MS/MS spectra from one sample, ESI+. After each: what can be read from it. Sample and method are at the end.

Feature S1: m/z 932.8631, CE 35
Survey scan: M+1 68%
95.0852 8 C7H11+
97.1008 3
107.0851 2
109.1008 5 C8H13+
121.1009 4
123.1164 3
135.1164 4 C10H15+
265.2523 4
575.5026 7 C37H67O4+
577.5183 3
603.5344 55 C39H71O4+
605.5499 27 C39H73O4+
631.5656 39 C41H75O4+
633.5811 100 C41H77O4+
635.5971 16 C41H79O4+
659.5966 10 C43H79O4+
-> Lipid: TG 56:2 (C59H110O6, [M+NH4]+). Retention time: 13.9 min.

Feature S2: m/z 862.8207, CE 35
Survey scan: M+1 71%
95.0853 8 C7H11+
97.1009 4
135.1167 5 C10H15+
148.9614 4
162.8171 5
173.9636 5
286.1031 5
308.2589 6
400.0533 6
577.5186 100 C37H69O4+
605.5502 75 C39H73O4+
-> C55H108NO5+; most likely C55H104O5 as [M+NH4]+. No structure assigned. Likely class: Glycerolipids. Estimated probability 0.96. Retention time: 14.0 min.

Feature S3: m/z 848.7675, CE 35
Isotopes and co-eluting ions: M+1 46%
89.0594 14
95.0855 7 C7H11+
105.0696 5 C8H9+
109.1007 8 C8H13+
133.0857 17
186.0578 28
388.1858 10
396.4203 11 C26H54NO+
468.9254 9
547.4748 12
549.4872 91 C35H65O4+
551.5014 20 C35H67O4+
575.5032 100 C37H67O4+
577.5179 43 C37H69O4+
603.5317 27 C39H71O4+
635.3751 11
726.5388 11
-> Level 3: TG 50:2 | C53H98O6 | [M+NH4]+. Sum composition; the individual chains are not resolved. Retention time: 14.0 min.

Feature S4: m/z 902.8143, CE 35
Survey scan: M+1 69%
93.0695 2
95.0851 3
97.1007 2
109.1008 2
133.0854 4
135.1164 3
161.8759 2
173.1945 2
276.3315 2
321.7564 2
325.9780 2
561.8807 3
601.5184 11 C39H69O4+
602.5228 5
603.5338 100 C39H71O4+
605.5475 12 C39H73O4+
838.2166 3
-> triacylglycerol; TG 54:3; C57H104O6; [M+NH4]+. Sum composition; the individual chains are not resolved. Retention time: 14.1 min.

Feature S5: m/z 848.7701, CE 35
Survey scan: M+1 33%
93.0695 7 C7H9+
95.0852 22 C7H11+
97.1008 6 C7H13+
107.0851 4 C8H11+
109.1008 9 C8H13+
121.1009 8 C9H13+
123.1165 4
135.1164 5 C10H15+
186.0578 4
241.2161 3
265.2522 3
547.4724 3
548.4761 2
549.4874 82 C35H65O4+
551.5024 28 C35H67O4+
575.5029 100 C37H67O4+
577.5180 38 C37H69O4+
603.5341 17 C39H71O4+
-> triacylglycerol; TG 50:2; C53H98O6; [M+NH4]+. Sum composition; the individual chains are not resolved. Retention time: 13.9 min.

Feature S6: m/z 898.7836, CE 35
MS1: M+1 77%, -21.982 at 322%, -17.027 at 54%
94.9458 2
95.0853 7 C7H11+
109.1010 3
112.8418 2
116.1157 3
135.1170 4
153.1054 3
342.0302 4
389.8607 4
393.8411 3
543.2392 4
575.5024 4 C37H67O4+
599.5031 62 C39H67O4+
601.5184 100 C39H69O4+
603.5331 4 C39H71O4+
749.0135 4
881.7578 12 C57H101O6+ loss of NH3
-> C57H104NO6+; most likely C57H100O6 as [M+NH4]+. No structure assigned. Likely class: Glycerolipids. Estimated probability 0.97. Retention time: 13.9 min.

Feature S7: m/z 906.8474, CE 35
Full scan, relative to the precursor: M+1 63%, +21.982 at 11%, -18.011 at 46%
95.0852 6 C7H11+
97.1008 2
109.1009 3
121.1009 2
265.2520 3
341.3052 3
577.5184 8 C37H69O4+
605.4902 2
605.5499 100 C39H73O4+
607.5651 52 C39H75O4+
633.5806 12 C41H77O4+
-> Level 3: TG 54:1 | C57H108O6 | [M+NH4]+. Sum composition; the individual chains are not resolved. Retention time: 13.9 min.

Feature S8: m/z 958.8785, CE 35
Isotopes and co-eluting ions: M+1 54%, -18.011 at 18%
109.1012 6 C8H13+
121.1007 5 C9H13+
123.1166 6 C9H15+
149.1325 4 C11H17+
263.2366 6 C18H31O+
279.2292 4
319.0534 4
575.5081 5
577.5169 5 C37H69O4+
601.5188 66 C39H69O4+
603.5345 20 C39H71O4+
631.5611 8
633.5815 6 C41H77O4+
657.5807 10 C43H77O4+
659.5969 100 C43H79O4+
661.6121 68 C43H81O4+
687.6260 5 C45H83O4+
916.5648 5
-> Level 3: TG 58:3 | C61H112O6 | [M+NH4]+. Retention time: 13.9 min.

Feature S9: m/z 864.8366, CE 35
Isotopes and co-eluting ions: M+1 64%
95.0852 4
97.1008 5 C7H13+
111.1166 4
123.1166 4 C9H15+
133.0858 5
177.1117 4
295.1726 4
377.3454 4
537.5242 18 C35H69O3+
563.5394 38 C37H71O3+
564.4342 4
565.5554 60 C37H73O3+
575.7825 4
577.5185 15
579.5343 10 C37H71O4+
591.5707 100 C39H75O3+
605.5500 10
807.6533 4
-> Best ion formula, uncertain: C55H110NO5+. Retention time: 14.1 min.

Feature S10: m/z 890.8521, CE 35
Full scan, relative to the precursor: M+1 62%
563.5397 5 C37H71O3+
589.5544 5 C39H73O3+
591.5705 100 C39H75O3+
593.5862 6 C39H77O3+
603.5345 14
617.5873 4 C41H77O3+
-> Best ion formula, uncertain: C57H112NO5+. Retention time: 14.1 min.

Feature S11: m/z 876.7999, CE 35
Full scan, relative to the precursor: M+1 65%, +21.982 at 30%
102.0701 6
109.9106 7
116.1393 7
146.9174 8
165.0910 11 C10H13O2+
177.9530 10
275.2946 11
300.2172 12 C16H30NO4+
374.2743 11
486.4763 11
577.5180 39 C37H69O4+
578.5212 100
603.5308 21 C39H71O4+
604.5375 53
721.1104 12
743.4658 12
837.9972 12
-> triacylglycerol; TG 52:2; C55H102O6; [M+NH4]+. Sum composition; the individual chains are not resolved. Retention time: 13.9 min.

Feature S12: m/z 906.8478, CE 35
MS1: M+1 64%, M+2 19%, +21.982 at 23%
95.0852 5 C7H11+
97.1009 2
109.1009 3
265.2522 2
577.5181 7 C37H69O4+
604.5380 3
605.5495 100 C39H73O4+
606.5522 6
607.5645 45 C39H75O4+
633.5807 8 C41H77O4+
-> Level 3: TG 54:1 | C57H108O6 | [M+NH4]+. Sum composition; the individual chains are not resolved. Retention time: 13.9 min.

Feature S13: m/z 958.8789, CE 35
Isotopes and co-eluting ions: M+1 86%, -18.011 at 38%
145.9312 9
188.7859 9
221.7406 10
253.1730 9
272.1905 10
345.2482 12
498.4911 9
519.8066 12
560.8856 11
594.2845 11
601.5189 76 C39H69O4+
603.5301 12
618.0773 10
627.3375 10
631.5665 11 C41H75O4+
659.5969 100 C43H79O4+
661.6129 72 C43H81O4+
881.2827 13
-> [M+NH4]+ of TG 58:3, C61H112O6 (rule-based lipid annotation). Sum composition; the individual chains are not resolved. Retention time: 13.9 min.

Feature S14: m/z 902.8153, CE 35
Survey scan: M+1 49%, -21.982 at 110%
95.0852 6 C7H11+
97.1010 3
121.1009 4
133.0855 6
135.1165 4
151.1478 3
290.1623 3
310.9692 2
339.2901 4
344.7110 3
368.4120 2
438.0405 2
601.5157 12 C39H69O4+
602.5239 6
603.5331 100 C39H71O4+
605.5476 14 C39H73O4+
736.8959 3
783.1996 3
-> C57H108NO6+; most likely C57H104O6 as [M+NH4]+. No structure assigned. Likely class: Glycerolipids. Estimated probability 0.94. Retention time: 13.9 min.

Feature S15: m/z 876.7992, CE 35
95.0851 9 C7H11+
97.1009 5 C7H13+
109.1008 4 C8H13+
121.1007 5 C9H13+
133.0854 4
135.1166 4 C10H15+
149.1322 3
177.1117 4
247.2410 3
265.2525 6 C18H33O+
313.3095 4
339.2878 4
553.8250 3
575.5030 6 C37H67O4+
576.5084 6
577.5179 100 C37H69O4+
603.5326 63 C39H71O4+
605.5486 6 C39H73O4+
-> C55H106NO6+; most likely C55H102O6 as [M+NH4]+. No structure assigned. Likely class: Glycerolipids. Estimated probability 0.97. Retention time: 14.2 min.

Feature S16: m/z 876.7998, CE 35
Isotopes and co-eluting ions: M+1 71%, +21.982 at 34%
94.0311 3
95.0851 7 C7H11+
109.1011 6 C8H13+
127.8942 4
278.2746 6
289.9073 5
392.8539 6
449.3385 5
577.5175 38 C37H69O4+
578.5211 100
603.5324 25 C39H71O4+
604.5371 62
-> Lipid: TG 52:2 (C55H102O6, [M+NH4]+). Sum composition; the individual chains are not resolved. Retention time: 14.1 min.

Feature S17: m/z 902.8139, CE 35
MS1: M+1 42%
95.0852 8 C7H11+
97.1007 3
109.1008 4
123.1165 3
133.0855 8
149.1322 3
161.1189 2
177.1118 3
265.2524 7 C18H33O+
339.2897 3
390.0965 3
470.2305 3
564.2671 3
601.5180 13 C39H69O4+
602.5225 4
603.5336 100 C39H71O4+
605.5459 12
885.7842 4
-> [M+NH4]+ of TG 54:3, C57H104O6 (rule-based lipid annotation). Retention time: 14.1 min.

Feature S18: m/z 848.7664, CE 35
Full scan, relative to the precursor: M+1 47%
89.0594 6
94.0151 4
109.1009 7 C8H13+
112.8842 5
161.0346 7
219.8974 8
223.0174 8
236.9146 9
295.3438 9
304.8757 9
343.8852 9
413.0971 12
506.6879 10
509.9838 10
550.4870 10
551.5014 50 C35H67O4+
577.5180 100 C37H69O4+
720.5812 9
-> Best ion formula, uncertain: C53H102NO6+. Retention time: 14.1 min.

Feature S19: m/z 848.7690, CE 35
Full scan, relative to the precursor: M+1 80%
89.0595 14
95.0854 12 C7H11+
121.1008 19 C9H13+
133.0852 17
186.0578 26
241.2158 14 C15H29O2+
338.8360 10
367.2466 10 C21H35O5+
367.4147 11
372.1033 11
409.2685 10
540.6342 12
548.1694 11
549.4868 100 C35H65O4+
551.5028 15 C35H67O4+
575.5032 93 C37H67O4+
577.5180 51 C37H69O4+
815.1819 11
-> [M+NH4]+ of TG 50:2, C53H98O6 (rule-based lipid annotation). Retention time: 13.9 min.

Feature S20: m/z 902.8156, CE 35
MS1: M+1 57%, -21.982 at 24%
95.0853 3
97.1009 3
109.1010 3
121.1008 3
133.0856 4
135.1165 4
177.1116 2
265.2504 3
291.0602 2
297.9410 2
306.2346 2
549.5999 2
601.5189 7 C39H69O4+
602.5236 4
603.5335 100 C39H71O4+
605.5459 7
793.2119 2
-> Level 3: TG 54:3 | C57H104O6 | [M+NH4]+. Retention time: 14.0 min.

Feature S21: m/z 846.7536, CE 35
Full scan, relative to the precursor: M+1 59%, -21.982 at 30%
95.0853 18 C7H11+
97.1009 9 C7H13+
109.1012 18 C8H13+
123.1169 16 C9H15+
136.0125 11
179.9467 12
243.7676 14
321.9997 14
365.3100 15
435.9849 15
547.4725 47 C35H63O4+
549.4874 100 C35H65O4+
571.4434 17
573.4887 44
575.5023 80 C37H67O4+
601.5162 20 C39H69O4+
-> [M+NH4]+ of TG 50:3, C53H96O6 (rule-based lipid annotation). Retention time: 14.1 min.

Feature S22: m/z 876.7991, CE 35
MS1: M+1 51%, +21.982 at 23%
95.0852 7 C7H11+
97.1008 2
109.1007 3
111.1163 2
121.1008 2
133.0856 5
135.1162 3
165.0903 3
239.2357 3
265.2519 6 C18H33O+
575.5003 6 C37H67O4+
576.5065 5
577.5176 100 C37H69O4+
578.5208 3
579.5287 5
602.5207 4
603.5331 56 C39H71O4+
859.6377 3
-> Level 3: TG 52:2 | C55H102O6 | [M+NH4]+. Retention time: 14.0 min.

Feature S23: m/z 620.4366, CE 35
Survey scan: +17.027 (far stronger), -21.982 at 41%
87.0440 21 C4H7O2+
89.0594 69 C4H9O2+
96.8631 17
121.0644 28 C8H9O+
133.0856 63 C6H13O3+
226.0896 23
227.2018 24
233.1899 43 C16H25O+
277.2157 42 C18H29O2+
289.7051 19
356.4208 20
385.9473 24
402.0613 20
491.2855 39 C24H43O10+
551.9704 23
562.0498 21
603.4100 46 C32H59O10+ loss of NH3
620.4390 100 precursor
-> C32H62NO10+; most likely C32H58O10 as [M+NH4]+. No structure assigned. Estimated probability 0.92. Retention time: 14.1 min.
Chance of each structure for C32H58O10 [M+NH4]+: 0.29 Igepal CA, CC(C)(C)CC(C)(C)c1ccc(OCCOCCOCCOCCOCCOCCOCCOCCOCCO)cc1 | 0.17 CCCCCCCCc1ccc(OCCOCCOCCOCCOCCOCCOCCOCCOCCO)cc1 | 0.03 CCCCCCCCc1ccccc1OCCOCCOCCOCCOCCOCCOCCOCCOCCO | 0.51 not listed

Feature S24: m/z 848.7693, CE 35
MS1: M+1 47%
89.0595 9
95.0852 13 C7H11+
105.0697 8 C8H9+
109.1010 11 C8H13+
121.1009 7 C9H13+
133.0858 15
186.0576 13
241.2162 12 C15H29O2+
265.2509 7 C18H33O+
341.7128 7
426.8472 7
522.3730 7
549.4877 87 C35H65O4+
551.5021 35 C35H67O4+
575.5033 100 C37H67O4+
577.5186 53 C37H69O4+
603.5308 18 C39H71O4+
783.4089 7
-> triacylglycerol; TG 50:2; C53H98O6; [M+NH4]+. Sum composition; the individual chains are not resolved. Retention time: 13.8 min.

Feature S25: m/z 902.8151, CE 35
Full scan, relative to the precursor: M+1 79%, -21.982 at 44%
93.0695 3
95.0851 9 C7H11+
97.1009 2
107.0851 2
109.1008 7 C8H13+
121.1007 5 C9H13+
133.0854 2
135.1165 3
149.1321 4
265.2519 4
351.8135 2
480.2351 2
601.5186 10 C39H69O4+
602.5243 3
603.5339 100 C39H71O4+
604.5425 3
605.5489 11 C39H73O4+
777.9991 2
-> Level 3: TG 54:3 | C57H104O6 | [M+NH4]+. Sum composition; the individual chains are not resolved. Retention time: 13.8 min.

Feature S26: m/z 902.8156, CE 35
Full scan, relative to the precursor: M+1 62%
95.0852 6 C7H11+
97.1010 2
109.1009 3
121.1008 4
265.2520 6 C18H33O+
339.2888 3
601.5181 13 C39H69O4+
602.5216 3
603.4515 2
603.5340 100 C39H71O4+
604.5386 3
605.5479 11 C39H73O4+
-> Level 3: TG 54:3 | C57H104O6 | [M+NH4]+. Retention time: 14.0 min.

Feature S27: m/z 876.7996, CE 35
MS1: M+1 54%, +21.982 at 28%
93.0695 3
95.0852 9 C7H11+
97.1009 4 C7H13+
109.1010 4 C8H13+
121.1010 4 C9H13+
123.1163 4
133.0856 6
135.1164 4 C10H15+
177.1122 3
265.2521 5 C18H33O+
575.5025 6 C37H67O4+
576.5073 5
577.5178 100 C37H69O4+
578.5201 5
579.5296 6
602.5217 3
603.5335 55 C39H71O4+
859.0259 2
-> triacylglycerol; TG 52:2; C55H102O6; [M+NH4]+. Only the total of carbons and double bonds is known. Retention time: 14.0 min.

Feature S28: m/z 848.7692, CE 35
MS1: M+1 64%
89.0594 11
95.0854 15 C7H11+
109.1007 9 C8H13+
133.0857 14
186.0577 27
241.2148 10 C15H29O2+
348.9683 7
521.1391 8
549.4868 83 C35H65O4+
551.5015 29 C35H67O4+
575.5023 100 C37H67O4+
577.5173 49 C37H69O4+
603.5336 20 C39H71O4+
630.4011 8
699.6049 8
708.5420 8
730.7167 7
842.2504 8
-> Level 3: TG 50:2 | C53H98O6 | [M+NH4]+. Only the total of carbons and double bonds is known. Retention time: 14.0 min.

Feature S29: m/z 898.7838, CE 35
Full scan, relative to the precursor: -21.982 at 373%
95.0854 13 C7H11+
107.0854 10 C8H11+
124.8812 14
193.7806 15
265.8073 16
285.0949 15
444.1808 19
599.5032 73 C39H67O4+
601.5184 100 C39H69O4+
794.9410 20
-> C57H104NO6+; most likely C57H100O6 as [M+NH4]+. No structure assigned. Likely class: Glycerolipids. Estimated probability 0.91. Retention time: 13.9 min.

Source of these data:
Species: Homo sapiens
Mass spectrometer: Obitrap ID-X Tribrid
Method: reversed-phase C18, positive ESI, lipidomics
Clinical group: deceased body donor
Decomposition stage: Fresh
Time: 2-10 days (fresh, pre-placement)
Material: tibial bone
Dataset: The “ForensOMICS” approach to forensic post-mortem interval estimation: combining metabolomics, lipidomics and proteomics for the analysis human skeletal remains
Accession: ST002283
